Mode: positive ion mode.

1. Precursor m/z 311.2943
strong (>30%): 69.0700 [C5H9+] 93.9448 95.0853 [C7H11+] 109.1008 [C8H13+] 111.1171 [C8H15+] 123.1167 [C9H15+] 151.1477 [C11H19+] 219.9890 233.9700
Call: Composition C20H39O2+; not identified further. Eluted at 3.4 min. Energy setting: 30.

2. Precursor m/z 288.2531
strong (>30%): 88.0757 [C4H10NO+] 106.0860 [C4H12NO2+]
medium (5-30%): 71.9766 227.2011 [C14H27O2+ (C2H7NO lost)] 256.8907
Call: Lauryl diethanolamide, CCCCCCCCCCCC(=O)N(CCO)CCO or a close isomer (C16H33NO3, [M+H]+). Likely class: Fatty Acyls. Eluted at 3.4 min. Energy setting: 30.
Structure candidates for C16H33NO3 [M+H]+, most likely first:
- Lauryl diethanolamide, CCCCCCCCCCCC(=O)N(CCO)CCO: 0.16
- something else: 0.84

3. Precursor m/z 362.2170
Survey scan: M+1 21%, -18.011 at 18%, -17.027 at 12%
strong (>30%): 57.0333 [C3H5O+] 97.0646 [C6H9O+] 99.0441 [C5H7O2+] 107.0860 [C8H11+] 113.0596 [C6H9O2+] 115.0750 [C6H11O2+] 116.8662
medium (5-30%): 108.1254
Call: Composition C17H32NO7+; not identified further. Eluted at 3.4 min. Energy setting: 30.
Structure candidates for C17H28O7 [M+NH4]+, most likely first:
- [6-oxo-6-(2-prop-2-enoyloxyethoxy)hexyl] 6-hydroxyhexanoate, C=CC(=O)OCCOC(=O)CCCCCOC(=O)CCCCCO: 0.11
- C=CC(=O)OCCCOC(C1COC(C)(C)O1)C1COC(C)(C)O1: 0.04
- something else: 0.85

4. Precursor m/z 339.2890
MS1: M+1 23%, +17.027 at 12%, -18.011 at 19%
strong (>30%): 339.2888 [precursor]
medium (5-30%): 57.0699 [C4H9+] 69.0699 [C5H9+] 71.0854 [C5H11+] 81.0699 [C6H9+] 83.0855 [C6H11+] 95.0854 [C7H11+] 97.1011 [C7H13+] 107.0870 109.1011 [C8H13+] 111.1164 [C8H15+] 121.1010 [C9H13+] 123.1168 [C9H15+] 135.1170 [C10H15+] 139.1130 149.1322 [C11H17+] 265.2554
Call: Composition C21H39O3+; not identified further. Likely class: Glycerolipids. May be an in-source fragment. Eluted at 3.4 min. Energy setting: 30.

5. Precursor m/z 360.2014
strong (>30%): 53.9651 59.0605 88.1118 [C5H14N+] 97.0649 [C6H9O+] 99.0437 [C5H7O2+] 105.0559 113.0592 [C6H9O2+]
Call: Composition C17H30NO7+; not identified further. Another ion of the same compound would help confirm this. Eluted at 3.5 min. Energy setting: 30.

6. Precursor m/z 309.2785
strong (>30%): 69.0697 [C5H9+] 123.0803 [C8H11O+] 123.1161 [C9H15+] 248.7382
Call: Composition C20H37O2+; not identified further. Eluted at 3.5 min. Energy setting: 30.
Structure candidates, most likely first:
- CCCC(O)COC1CC(C)(C)C2CCC3(C)CCCC12C3 as [M+H]+: 0.18
- CCCC(CO)OC1CC(C)(C)C2CCC3(C)CCCC12C3 as [M+H]+: 0.11
- CC(CCO)CCC1C(C)(O)C(O)CC2C(C)(C)CCCC21C as [M+H-H2O]+: 0.05
- something else: 0.66

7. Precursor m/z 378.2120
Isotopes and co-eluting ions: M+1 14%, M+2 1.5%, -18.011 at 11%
strong (>30%): 57.0334 [C3H5O+] 59.0490 [C3H7O+] 71.0490 [C4H7O+] 85.0647 [C5H9O+] 89.0594 [C4H9O2+] 97.0645 [C6H9O+] 99.0438 [C5H7O2+] 101.0595 [C5H9O2+] 113.0594 [C6H9O2+] 115.0752 [C6H11O2+] 123.0802 [C8H11O+]
medium (5-30%): 55.0541 [C4H7+] 57.0698 [C4H9+] 73.0646 [C4H9O+] 74.0962 [C4H12N+] 87.0438 [C4H7O2+] 88.1118 [C5H14N+] 95.0852 [C7H11+] 111.0801 [C7H11O+] 131.0700 [C6H11O3+] 141.0907 [C8H13O2+] 142.0983
Call: Best ion formula, uncertain: C17H32NO8+. Eluted at 3.5 min. Energy setting: 30.

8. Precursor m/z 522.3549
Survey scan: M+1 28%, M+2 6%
strong (>30%): 104.1067 [C5H14NO+] 184.0731 [C5H15NO4P+]
medium (5-30%): 88.1119 [C5H14N+] 504.3459 522.3543 [precursor]
weak (<5%): 86.0960 [C5H12N+] 124.1172 184.0522 240.7550 262.8319 317.7070 359.3840
Call: lysophosphatidylcholine; LPC 18:1; C26H52NO7P; [M+H]+. Eluted at 3.5 min. Energy setting: 30.

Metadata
Sample origin: Caenorhabditis elegans
Acquired on: Thermo Orbitrap ID-X Tribrid
Run details: material: whole worms (day 1 adults); time: day 1 adult; method: positive mode lipidomics, C18; medium: NGM plates with OP50, 51 mM NaCl; genotype: osm-8(dr170) mutant; sample source: C.Elegans tissue
Project: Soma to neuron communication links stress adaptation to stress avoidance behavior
